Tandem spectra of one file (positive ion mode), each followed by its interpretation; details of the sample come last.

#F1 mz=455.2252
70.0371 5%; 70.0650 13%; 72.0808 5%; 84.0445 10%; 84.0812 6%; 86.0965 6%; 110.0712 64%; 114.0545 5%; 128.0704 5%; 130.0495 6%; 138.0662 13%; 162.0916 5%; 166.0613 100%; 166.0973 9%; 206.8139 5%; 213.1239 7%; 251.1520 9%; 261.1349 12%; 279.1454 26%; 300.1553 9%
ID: C19H31N6O7+; most likely C19H30N6O7 as [M+H]+. No structure assigned. (p = 0.97). It comes off at 2.2 min.
Annotated peaks: 300.1553: C13H22N3O5+; 279.1454: C13H19N4O3+; 261.1349: C13H17N4O2+; 213.1239: C10H17N2O3+; 166.0973: C8H12N3O+; 166.0613: C7H8N3O2+; 162.0916: C10H12NO+; 138.0662: C6H8N3O+; 130.0495: C5H8NO3+; 128.0704: C6H10NO2+; 114.0545: C5H8NO2+; 110.0712: C5H8N3+; 86.0965: C5H12N+; 84.0812: C5H10N+; 84.0445: C4H6NO+; 72.0808: C4H10N+; 70.0650: C4H8N+

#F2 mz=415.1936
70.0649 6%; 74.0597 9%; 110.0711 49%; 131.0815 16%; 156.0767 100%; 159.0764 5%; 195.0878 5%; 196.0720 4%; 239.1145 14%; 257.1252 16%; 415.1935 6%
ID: C16H27N6O7+; most likely C16H26N6O7 as [M+H]+. No structure assigned. Likely class: Polypeptides. (p = 1.00). It comes off at 2.2 min.
Possible structures for C16H26N6O7 [M+H]+ (probability): CC(NC(=O)C(N)CO)C(=O)NC(C(=O)NC(Cc1cnc[nH]1)C(=O)O)C(C)O (in silico): 16%; not listed: 84%
Annotated peaks: 415.1935: C16H27N6O7+ (precursor); 257.1252: C12H19NO5+•; 196.0720: C8H10N3O3+; 195.0878: C8H11N4O2+; 159.0764: C6H11N2O3+; 156.0767: C6H10N3O2+; 131.0815: C5H11N2O2+; 110.0711: C5H8N3+; 74.0597: C3H8NO+; 70.0649: C4H8N+

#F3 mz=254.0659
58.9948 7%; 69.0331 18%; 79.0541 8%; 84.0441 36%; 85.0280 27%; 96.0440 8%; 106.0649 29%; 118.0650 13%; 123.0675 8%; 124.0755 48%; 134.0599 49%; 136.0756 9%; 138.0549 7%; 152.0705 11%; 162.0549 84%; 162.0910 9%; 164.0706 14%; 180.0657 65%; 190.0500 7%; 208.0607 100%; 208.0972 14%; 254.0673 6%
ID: Ion formula C11H12NO6+; adduct and structure open. (p = 1.00). It comes off at 2.4 min.
Annotated peaks: 254.0673: C11H12NO6+ (precursor); 208.0607: C10H10NO4+ (CH2O2 lost); 190.0500: C10H8NO3+ (CH2O2 + H2O lost); 180.0657: C9H10NO3+ (C2H2O3 lost); 164.0706: C9H10NO2+ (C2H2O4 lost); 162.0549: C9H8NO2+ (C2H4O4 lost); 152.0705: C8H10NO2+; 138.0549: C7H8NO2+; 136.0756: C8H10NO+; 134.0599: C8H8NO+; 124.0755: C7H10NO+; 118.0650: C8H8N+; 106.0649: C7H8N+; 96.0440: C5H6NO+; 85.0280: C4H5O2+; 84.0441: C4H6NO+; 79.0541: C6H7+; 69.0331: C4H5O+

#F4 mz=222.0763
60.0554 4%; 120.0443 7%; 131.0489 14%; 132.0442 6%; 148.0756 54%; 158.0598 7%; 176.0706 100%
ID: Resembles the [M+H]+ spectrum of Indole-3-pyrubate (O=C(O)C(=O)Cc1c[nH]c2ccccc12, m/z 204.0655); the precursor differs by +H2O. 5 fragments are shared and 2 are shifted. Ion formula C11H12NO4+. The formula is firmer than the structure. It comes off at 2.6 min.
Annotated peaks: 176.0706: C10H10NO2+ (CH2O2 lost); 158.0598: C10H8NO+ (CH2O2 + H2O lost); 148.0756: C9H10NO+ (C2H2O3 lost); 131.0489: C9H7O+ (C2H5NO3 lost); 120.0443: C7H6NO+

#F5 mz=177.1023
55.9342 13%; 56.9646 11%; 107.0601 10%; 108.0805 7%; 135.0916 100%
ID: C10H13N2O+; most likely C10H12N2O as [M+H]+. No structure assigned. (p = 0.98). It comes off at 2.2 min.
Possible structures for C10H12N2O [M+H]+ (probability): 4-Methyl-1,3,4,5-tetrahydro-2H-1,5-benzodiazepin-2-one, CC1CC(=O)Nc2ccccc2N1: 12%; not listed: 88%
Annotated peaks: 135.0916: C8H11N2+ (C2H2O lost); 108.0805: C7H10N+ (C3H3NO lost); 107.0601: C6H7N2+ (C4H6O lost)

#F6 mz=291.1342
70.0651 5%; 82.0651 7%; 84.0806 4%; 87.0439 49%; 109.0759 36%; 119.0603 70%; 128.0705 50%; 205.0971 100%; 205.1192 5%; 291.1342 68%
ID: Ion formula C15H19N2O4+; adduct and structure open. (p = 0.97). It comes off at 2.1 min.
Annotated peaks: 291.1342: C15H19N2O4+ (precursor); 205.0971: C11H13N2O2+ (C4H6O2 lost); 128.0705: C6H10NO2+; 119.0603: C7H7N2+; 109.0759: C6H9N2+; 87.0439: C4H7O2+; 84.0806: C5H10N+; 82.0651: C5H8N+; 70.0651: C4H8N+

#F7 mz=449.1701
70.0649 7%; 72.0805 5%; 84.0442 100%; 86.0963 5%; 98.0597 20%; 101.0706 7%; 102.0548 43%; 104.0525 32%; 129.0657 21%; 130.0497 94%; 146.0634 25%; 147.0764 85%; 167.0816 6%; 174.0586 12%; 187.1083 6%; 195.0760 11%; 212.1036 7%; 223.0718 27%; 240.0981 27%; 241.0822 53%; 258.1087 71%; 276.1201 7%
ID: C17H29N4O8S+; most likely C17H28N4O8S as [M+H]+. No structure assigned. Likely class: Polypeptides. (p = 0.99). It comes off at 2.3 min.
Possible structures for C17H28N4O8S [M+H]+ (probability): CSCCC(NC(C)=O)C(=O)NC(CCC(=O)O)C(=O)NC(CCC(N)=O)C(=O)O (in silico): 10%; not listed: 90%
Annotated peaks: 258.1087: C10H16N3O5+; 241.0822: C10H13N2O5+; 240.0981: C10H14N3O4+; 223.0718: C10H11N2O4+; 195.0760: C9H11N2O3+; 187.1083: C8H15N2O3+; 174.0586: C7H12NO2S+; 167.0816: C8H11N2O2+; 147.0764: C5H11N2O3+; 146.0634: C6H12NOS+; 130.0497: C5H8NO3+; 129.0657: C5H9N2O2+; 104.0525: C4H10NS+; 102.0548: C4H8NO2+; 101.0706: C4H9N2O+; 98.0597: C5H8NO+; 86.0963: C5H12N+; 84.0442: C4H6NO+; 72.0805: C4H10N+; 70.0649: C4H8N+

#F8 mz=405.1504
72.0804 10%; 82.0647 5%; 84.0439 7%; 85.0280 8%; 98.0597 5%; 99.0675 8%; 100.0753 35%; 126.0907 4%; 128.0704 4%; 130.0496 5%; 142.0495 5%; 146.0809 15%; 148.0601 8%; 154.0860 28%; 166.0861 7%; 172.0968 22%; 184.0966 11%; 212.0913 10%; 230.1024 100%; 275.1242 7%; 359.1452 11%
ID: C16H25N2O10+; most likely C16H24N2O10 as [M+H]+. No structure assigned. (p = 0.83). It comes off at 2.2 min.
Annotated peaks: 359.1452: C15H23N2O8+ (CH2O2 lost); 275.1242: C11H19N2O6+; 230.1024: C10H16NO5+; 212.0913: C10H14NO4+; 184.0966: C9H14NO3+; 172.0968: C8H14NO3+; 166.0861: C9H12NO2+; 154.0860: C8H12NO2+; 148.0601: C5H10NO4+; 146.0809: C6H12NO3+; 142.0495: C6H8NO3+; 130.0496: C5H8NO3+; 128.0704: C6H10NO2+; 126.0907: C7H12NO+; 100.0753: C5H10NO+; 98.0597: C5H8NO+; 85.0280: C4H5O2+; 84.0439: C4H6NO+; 82.0647: C5H8N+; 72.0804: C4H10N+

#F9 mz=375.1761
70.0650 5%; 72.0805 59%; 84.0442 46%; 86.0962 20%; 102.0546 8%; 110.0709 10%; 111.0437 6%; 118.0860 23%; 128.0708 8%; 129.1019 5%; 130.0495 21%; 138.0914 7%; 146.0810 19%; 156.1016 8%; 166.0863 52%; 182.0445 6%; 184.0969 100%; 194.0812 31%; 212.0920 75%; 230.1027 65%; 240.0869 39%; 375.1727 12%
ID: C16H27N2O8+; most likely C16H26N2O8 as [M+H]+. No structure assigned. Likely class: Carboxylic acids and derivatives. (p = 0.99). It comes off at 2.4 min.
Annotated peaks: 375.1727: C16H27N2O8+ (precursor); 240.0869: C11H14NO5+; 230.1027: C10H16NO5+; 212.0920: C10H14NO4+; 194.0812: C10H12NO3+; 184.0969: C9H14NO3+; 182.0445: C8H8NO4+; 166.0863: C9H12NO2+; 156.1016: C8H14NO2+; 146.0810: C6H12NO3+; 138.0914: C8H12NO+; 130.0495: C5H8NO3+; 129.1019: C6H13N2O+; 128.0708: C6H10NO2+; 118.0860: C5H12NO2+; 111.0437: C6H7O2+; 102.0546: C4H8NO2+; 86.0962: C5H12N+; 84.0442: C4H6NO+; 72.0805: C4H10N+; 70.0650: C4H8N+

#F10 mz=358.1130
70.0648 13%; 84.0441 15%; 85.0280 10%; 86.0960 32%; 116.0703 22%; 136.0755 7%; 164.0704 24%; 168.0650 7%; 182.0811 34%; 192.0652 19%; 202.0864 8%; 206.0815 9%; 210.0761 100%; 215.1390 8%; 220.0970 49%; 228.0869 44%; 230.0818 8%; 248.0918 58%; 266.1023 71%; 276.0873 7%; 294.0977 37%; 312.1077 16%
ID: C15H20NO9+; most likely C15H19NO9 as [M+H]+. No structure assigned. Likely class: Carboxylic acids and derivatives. (p = 0.85). It comes off at 2.3 min.
Annotated peaks: 312.1077: C14H18NO7+ (CH2O2 lost); 294.0977: C14H16NO6+ (CH2O2 + H2O lost); 266.1023: C13H16NO5+ (C2H4O4 lost); 248.0918: C13H14NO4+; 230.0818: C13H12NO3+; 228.0869: C10H14NO5+; 220.0970: C12H14NO3+; 210.0761: C10H12NO4+; 206.0815: C11H12NO3+; 202.0864: C12H12NO2+; 192.0652: C10H10NO3+; 182.0811: C9H12NO3+; 168.0650: C8H10NO3+; 164.0704: C9H10NO2+; 136.0755: C8H10NO+; 116.0703: C5H10NO2+; 86.0960: C5H12N+; 85.0280: C4H5O2+; 84.0441: C4H6NO+; 70.0648: C4H8N+

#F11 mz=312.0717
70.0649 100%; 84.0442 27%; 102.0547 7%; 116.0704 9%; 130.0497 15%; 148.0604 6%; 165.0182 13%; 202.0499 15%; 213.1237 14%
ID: C13H14NO8+; most likely C13H13NO8 as [M+H]+. No structure assigned. Likely class: Carboxylic acids and derivatives. (p = 0.98). It comes off at 2.3 min.
Annotated peaks: 202.0499: C11H8NO3+; 165.0182: C8H5O4+; 148.0604: C5H10NO4+; 130.0497: C5H8NO3+; 116.0704: C5H10NO2+; 102.0547: C4H8NO2+; 84.0442: C4H6NO+; 70.0649: C4H8N+

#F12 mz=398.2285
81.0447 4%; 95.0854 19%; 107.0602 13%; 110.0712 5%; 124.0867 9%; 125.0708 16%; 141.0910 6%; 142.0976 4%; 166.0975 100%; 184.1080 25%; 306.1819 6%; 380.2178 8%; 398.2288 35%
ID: C19H32N3O6+; most likely C19H31N3O6 as [M+H]+. No structure assigned. (p = 0.99). It comes off at 2.1 min.
Annotated peaks: 398.2288: C19H32N3O6+ (precursor); 380.2178: C19H30N3O5+ (H2O lost); 184.1080: C8H14N3O2+; 166.0975: C8H12N3O+; 142.0976: C6H12N3O+; 141.0910: C8H13O2+; 125.0708: C6H9N2O+; 124.0867: C6H10N3+; 110.0712: C5H8N3+; 107.0602: C6H7N2+; 95.0854: C7H11+; 81.0447: C4H5N2+

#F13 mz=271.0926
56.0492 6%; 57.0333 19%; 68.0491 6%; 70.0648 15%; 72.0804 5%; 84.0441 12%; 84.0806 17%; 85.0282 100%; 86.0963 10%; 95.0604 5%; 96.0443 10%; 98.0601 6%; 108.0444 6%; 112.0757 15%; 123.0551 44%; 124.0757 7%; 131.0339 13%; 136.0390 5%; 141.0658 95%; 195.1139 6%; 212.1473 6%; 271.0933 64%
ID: Ion formula C11H15N2O6+; adduct and structure open. (p = 0.96). It comes off at 2.2 min.
Annotated peaks: 271.0933: C11H15N2O6+ (precursor); 141.0658: C6H9N2O2+; 136.0390: C7H6NO2+; 131.0339: C5H7O4+; 124.0757: C7H10NO+; 123.0551: C6H7N2O+; 112.0757: C6H10NO+; 108.0444: C6H6NO+; 98.0601: C5H8NO+; 96.0443: C5H6NO+; 95.0604: C5H7N2+; 86.0963: C5H12N+; 85.0282: C4H5O2+; 84.0806: C5H10N+; 84.0441: C4H6NO+; 72.0804: C4H10N+; 70.0648: C4H8N+; 68.0491: C4H6N+; 57.0333: C3H5O+; 56.0492: C3H6N+

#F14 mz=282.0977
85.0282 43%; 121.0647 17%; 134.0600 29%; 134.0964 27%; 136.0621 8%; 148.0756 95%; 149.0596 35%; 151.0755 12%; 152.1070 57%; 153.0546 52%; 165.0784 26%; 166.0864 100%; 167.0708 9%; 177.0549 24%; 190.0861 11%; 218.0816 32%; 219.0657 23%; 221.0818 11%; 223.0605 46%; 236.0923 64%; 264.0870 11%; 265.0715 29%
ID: C13H16NO6+; most likely C13H15NO6 as [M+H]+. No structure assigned. (p = 0.97). It comes off at 2.5 min.
Annotated peaks: 264.0870: C13H14NO5+ (H2O lost); 236.0923: C12H14NO4+ (CH2O2 lost); 223.0605: C11H11O5+ (C2H5NO lost); 219.0657: C12H11O4+ (CH5NO2 lost); 218.0816: C12H12NO3+ (CH2O2 + H2O lost); 190.0861: C11H12NO2+ (C2H4O4 lost); 177.0549: C10H9O3+; 167.0708: C9H11O3+; 166.0864: C9H12NO2+; 165.0784: C9H11NO2+•; 153.0546: C8H9O3+; 152.1070: C9H14NO+; 151.0755: C9H11O2+; 149.0596: C9H9O2+; 148.0756: C9H10NO+; 134.0964: C9H12N+; 134.0600: C8H8NO+; 121.0647: C8H9O+; 85.0282: C4H5O2+

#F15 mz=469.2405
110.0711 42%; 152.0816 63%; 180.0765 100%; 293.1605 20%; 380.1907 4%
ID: C20H33N6O7+; most likely C20H32N6O7 as [M+H]+. No structure assigned. Likely class: Polypeptides. (p = 0.99). It comes off at 2.3 min.
Possible structures for C20H32N6O7 [M+H]+ (probability): CC(=O)NC(Cc1cnc[nH]1)C(=O)NC(CC(C)C)C(=O)NC(CO)C(=O)NC(C)C(=O)O (in silico): 12%; not listed: 88%
Annotated peaks: 293.1605: C14H21N4O3+; 180.0765: C8H10N3O2+; 152.0816: C7H10N3O+; 110.0711: C5H8N3+

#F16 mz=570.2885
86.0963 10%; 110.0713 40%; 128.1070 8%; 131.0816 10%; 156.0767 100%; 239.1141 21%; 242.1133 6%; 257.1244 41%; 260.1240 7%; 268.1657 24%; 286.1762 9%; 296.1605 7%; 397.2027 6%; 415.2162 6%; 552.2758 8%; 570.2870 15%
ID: C24H40N7O9+; most likely C24H39N7O9 as [M+H]+. No structure assigned. Likely class: Polypeptides. (p = 0.98). It comes off at 2.2 min.
Annotated peaks: 570.2870: C24H40N7O9+ (precursor); 552.2758: C24H38N7O8+ (H2O lost); 397.2027: C13H29N6O8+; 268.1657: C13H22N3O3+; 260.1240: C10H18N3O5+; 257.1244: C10H17N4O4+; 242.1133: C10H16N3O4+; 239.1141: C10H15N4O3+; 156.0767: C6H10N3O2+; 131.0816: C5H11N2O2+; 128.1070: C7H14NO+; 110.0713: C5H8N3+; 86.0963: C5H12N+

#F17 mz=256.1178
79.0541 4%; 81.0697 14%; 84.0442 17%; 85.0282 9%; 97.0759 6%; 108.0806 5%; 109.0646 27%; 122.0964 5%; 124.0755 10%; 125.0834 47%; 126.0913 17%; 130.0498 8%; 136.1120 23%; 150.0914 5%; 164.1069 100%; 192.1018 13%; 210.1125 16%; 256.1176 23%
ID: Ion formula probably C12H18NO5+. This ion alone may not settle the call. (p = 0.83). It comes off at 2.5 min.
Annotated peaks: 256.1176: C12H18NO5+ (precursor); 210.1125: C11H16NO3+ (CH2O2 lost); 192.1018: C11H14NO2+ (CH2O2 + H2O lost); 164.1069: C10H14NO+ (C2H4O4 lost); 150.0914: C9H12NO+; 136.1120: C9H14N+; 130.0498: C5H8NO3+; 126.0913: C7H12NO+; 124.0755: C7H10NO+; 122.0964: C8H12N+; 109.0646: C7H9O+; 108.0806: C7H10N+; 85.0282: C4H5O2+; 84.0442: C4H6NO+; 81.0697: C6H9+; 79.0541: C6H7+

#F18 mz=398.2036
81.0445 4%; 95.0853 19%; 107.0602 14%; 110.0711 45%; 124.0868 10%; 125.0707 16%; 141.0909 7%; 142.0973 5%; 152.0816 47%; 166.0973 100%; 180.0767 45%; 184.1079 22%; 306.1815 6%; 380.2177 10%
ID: C17H28N5O6+; most likely C17H27N5O6 as [M+H]+. No structure assigned. Likely class: Polypeptides. (p = 0.98). It comes off at 2.1 min.
Possible structures for C17H27N5O6 [M+H]+ (probability): CC(=O)NC(Cc1cnc[nH]1)C(=O)NC(CC(C)C)C(=O)NC(CO)C(=O)O (in silico): 8%; CCC(C)C(NC(=O)C(Cc1cnc[nH]1)NC(C)=O)C(=O)NC(CO)C(=O)O (in silico): 4%; not listed: 88%
Annotated peaks: 306.1815: C16H24N3O3+ (CH4N2O3 lost); 184.1079: C8H14N3O2+; 180.0767: C8H10N3O2+; 166.0973: C8H12N3O+; 152.0816: C7H10N3O+; 142.0973: C6H12N3O+; 141.0909: C8H13O2+; 125.0707: C6H9N2O+; 124.0868: C6H10N3+; 110.0711: C5H8N3+; 107.0602: C6H7N2+; 95.0853: C7H11+; 81.0445: C4H5N2+

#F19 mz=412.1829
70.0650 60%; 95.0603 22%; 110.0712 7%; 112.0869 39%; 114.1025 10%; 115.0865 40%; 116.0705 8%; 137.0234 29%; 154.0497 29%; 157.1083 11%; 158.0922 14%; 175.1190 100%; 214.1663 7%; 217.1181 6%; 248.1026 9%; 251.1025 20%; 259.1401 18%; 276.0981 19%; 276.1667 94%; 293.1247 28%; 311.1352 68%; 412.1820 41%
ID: C17H26N5O7+; most likely C17H25N5O7 as [M+H]+. No structure assigned. Likely class: Carboxylic acids and derivatives. (p = 0.95). It comes off at 2.4 min.
Possible structures for C17H25N5O7 [M+H]+ (probability): Benarthin, CC(O)C(NC(=O)C(CCCNC(=N)N)NC(=O)c1cccc(O)c1O)C(=O)O: 47%; not listed: 53%
Annotated peaks: 412.1820: C17H26N5O7+ (precursor); 311.1352: C13H19N4O5+; 293.1247: C13H17N4O4+; 276.1667: C10H22N5O4+; 276.0981: C13H14N3O4+; 259.1401: C10H19N4O4+; 251.1025: C12H15N2O4+; 248.1026: C12H14N3O3+; 217.1181: C9H17N2O4+; 214.1663: C9H20N5O+; 175.1190: C6H15N4O2+; 158.0922: C6H12N3O2+; 157.1083: C6H13N4O+; 154.0497: C7H8NO3+; 137.0234: C7H5O3+; 116.0705: C5H10NO2+; 115.0865: C5H11N2O+; 114.1025: C5H12N3+; 112.0869: C5H10N3+; 110.0712: C5H8N3+; 95.0603: C5H7N2+; 70.0650: C4H8N+

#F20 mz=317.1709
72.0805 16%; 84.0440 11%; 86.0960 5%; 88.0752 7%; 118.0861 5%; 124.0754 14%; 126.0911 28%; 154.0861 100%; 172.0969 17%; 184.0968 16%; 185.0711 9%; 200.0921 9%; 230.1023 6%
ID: C14H25N2O6+; most likely C14H24N2O6 as [M+H]+. No structure assigned. Likely class: Carboxylic acids and derivatives. (p = 0.95). It comes off at 2.3 min.
Annotated peaks: 230.1023: C10H16NO5+ (C4H9NO lost); 200.0921: C9H14NO4+; 185.0711: C11H9N2O+; 184.0968: C9H14NO3+; 172.0969: C8H14NO3+; 154.0861: C8H12NO2+; 126.0911: C7H12NO+; 124.0754: C7H10NO+; 118.0861: C5H12NO2+; 88.0752: C4H10NO+; 86.0960: C5H12N+; 84.0440: C4H6NO+; 72.0805: C4H10N+

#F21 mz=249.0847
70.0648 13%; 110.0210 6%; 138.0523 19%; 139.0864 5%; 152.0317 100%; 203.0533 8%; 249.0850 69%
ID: C10H14N2NaO4+; most likely C10H14N2O4 as [M+Na]+. No structure assigned. Likely class: Carboxylic acids and derivatives. (p = 0.94). It comes off at 2.3 min.
Possible structures for C10H14N2O4 [M+Na]+ (probability): C=C(NC(C)=O)C(=O)N1CCCC1C(=O)O (in silico): 12%; PyroGlu-Pro, O=C1CCC(C(=O)N2CCCC2C(=O)O)N1: 6%; CC1NC(C(=O)N2CCCC2C(=O)O)=CO1: 4%; not listed: 78%
Annotated peaks: 249.0850: C10H14N2NaO4+ (precursor); 152.0317: C5H7NNaO3+ (C5H7NO lost); 139.0864: C7H11N2O+; 138.0523: C5H9NNaO2+; 110.0210: C3H5NNaO2+; 70.0648: C4H8N+

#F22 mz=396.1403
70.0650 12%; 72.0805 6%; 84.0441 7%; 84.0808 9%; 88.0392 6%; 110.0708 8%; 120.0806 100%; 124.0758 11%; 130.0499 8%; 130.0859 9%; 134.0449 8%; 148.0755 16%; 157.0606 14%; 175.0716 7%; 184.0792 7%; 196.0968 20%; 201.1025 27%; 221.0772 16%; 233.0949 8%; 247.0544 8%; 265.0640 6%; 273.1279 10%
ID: C17H22N3O8+; most likely C17H21N3O8 as [M+H]+. No structure assigned. (p = 0.93). It comes off at 2.5 min.
Annotated peaks: 221.0772: C7H13N2O6+; 201.1025: C12H13N2O+; 196.0968: C10H14NO3+; 175.0716: C6H11N2O4+; 157.0606: C6H9N2O3+; 148.0755: C9H10NO+; 134.0449: C4H8NO4+; 130.0859: C6H12NO2+; 130.0499: C5H8NO3+; 124.0758: C7H10NO+; 120.0806: C8H10N+; 110.0708: C5H8N3+; 88.0392: C3H6NO2+; 84.0808: C5H10N+; 84.0441: C4H6NO+; 72.0805: C4H10N+; 70.0650: C4H8N+

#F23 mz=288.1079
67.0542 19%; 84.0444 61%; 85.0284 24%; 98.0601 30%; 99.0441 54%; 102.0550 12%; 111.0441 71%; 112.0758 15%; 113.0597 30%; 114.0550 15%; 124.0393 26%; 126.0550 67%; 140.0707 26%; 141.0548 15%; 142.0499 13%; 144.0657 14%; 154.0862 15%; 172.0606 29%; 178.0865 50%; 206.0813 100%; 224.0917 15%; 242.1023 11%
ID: C12H18NO7+; most likely C12H17NO7 as [M+H]+. No structure assigned. (p = 0.92). It comes off at 2.1 min.
Annotated peaks: 242.1023: C11H16NO5+ (CH2O2 lost); 224.0917: C11H14NO4+ (CH2O2 + H2O lost); 206.0813: C11H12NO3+ (CH6O4 lost); 178.0865: C10H12NO2+; 172.0606: C7H10NO4+; 154.0862: C8H12NO2+; 144.0657: C6H10NO3+; 142.0499: C6H8NO3+; 141.0548: C7H9O3+; 140.0707: C7H10NO2+; 126.0550: C6H8NO2+; 124.0393: C6H6NO2+; 114.0550: C5H8NO2+; 113.0597: C6H9O2+; 112.0758: C6H10NO+; 111.0441: C6H7O2+; 102.0550: C4H8NO2+; 99.0441: C5H7O2+; 98.0601: C5H8NO+; 85.0284: C4H5O2+; 84.0444: C4H6NO+; 67.0542: C5H7+

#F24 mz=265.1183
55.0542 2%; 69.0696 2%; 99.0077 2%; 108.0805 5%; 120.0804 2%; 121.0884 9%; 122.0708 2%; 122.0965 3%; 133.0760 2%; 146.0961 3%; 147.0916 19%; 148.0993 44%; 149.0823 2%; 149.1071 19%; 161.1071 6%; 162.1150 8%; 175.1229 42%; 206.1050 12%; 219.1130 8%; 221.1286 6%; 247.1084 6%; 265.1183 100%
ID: Ion formula C13H17N2O4+; adduct and structure open. (p = 0.92). It comes off at 2.4 min.
Annotated peaks: 265.1183: C13H17N2O4+ (precursor); 221.1286: C12H17N2O2+ (CO2 lost); 219.1130: C12H15N2O2+ (CH2O2 lost); 206.1050: C11H14N2O2+•; 175.1229: C11H15N2+ (C2H2O4 lost); 162.1150: C10H14N2+•; 161.1071: C10H13N2+; 149.1071: C9H13N2+; 148.0993: C9H12N2+•; 147.0916: C9H11N2+; 146.0961: C10H12N+; 133.0760: C8H9N2+; 122.0965: C8H12N+; 121.0884: C8H11N+•; 120.0804: C8H10N+; 108.0805: C7H10N+; 99.0077: C4H3O3+; 69.0696: C5H9+; 55.0542: C4H7+

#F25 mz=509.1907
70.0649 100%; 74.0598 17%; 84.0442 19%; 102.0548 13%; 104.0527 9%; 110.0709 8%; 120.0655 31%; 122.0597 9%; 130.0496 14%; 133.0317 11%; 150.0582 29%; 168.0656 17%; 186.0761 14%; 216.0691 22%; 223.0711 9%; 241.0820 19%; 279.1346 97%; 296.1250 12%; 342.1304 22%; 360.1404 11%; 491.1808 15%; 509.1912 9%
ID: C19H33N4O10S+; most likely C19H32N4O10S as [M+H]+. No structure assigned. Likely class: Carboxylic acids and derivatives. (p = 0.91). It comes off at 2.2 min.
Annotated peaks: 509.1912: C19H33N4O10S+ (precursor); 491.1808: C19H31N4O9S+ (H2O lost); 360.1404: C14H22N3O8+; 296.1250: C15H20O6+•; 279.1346: C14H19N2O4+; 241.0820: C10H13N2O5+; 223.0711: C10H11N2O4+; 216.0691: C9H14NO3S+; 186.0761: C8H12NO4+; 168.0656: C8H10NO3+; 150.0582: C5H12NO2S+; 133.0317: C5H9O2S+; 130.0496: C5H8NO3+; 122.0597: C7H8NO+; 120.0655: C4H10NO3+; 110.0709: C5H8N3+; 104.0527: C4H10NS+; 102.0548: C4H8NO2+; 84.0442: C4H6NO+; 74.0598: C3H8NO+; 70.0649: C4H8N+

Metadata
Species: Amycolatopsis japonicum
Instrument: Orbitrap ID-X
Preparation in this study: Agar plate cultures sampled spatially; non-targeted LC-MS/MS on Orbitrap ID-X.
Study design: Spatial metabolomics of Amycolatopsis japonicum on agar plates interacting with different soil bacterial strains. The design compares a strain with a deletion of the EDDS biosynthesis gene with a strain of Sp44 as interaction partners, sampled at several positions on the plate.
Setting: agar plate
Data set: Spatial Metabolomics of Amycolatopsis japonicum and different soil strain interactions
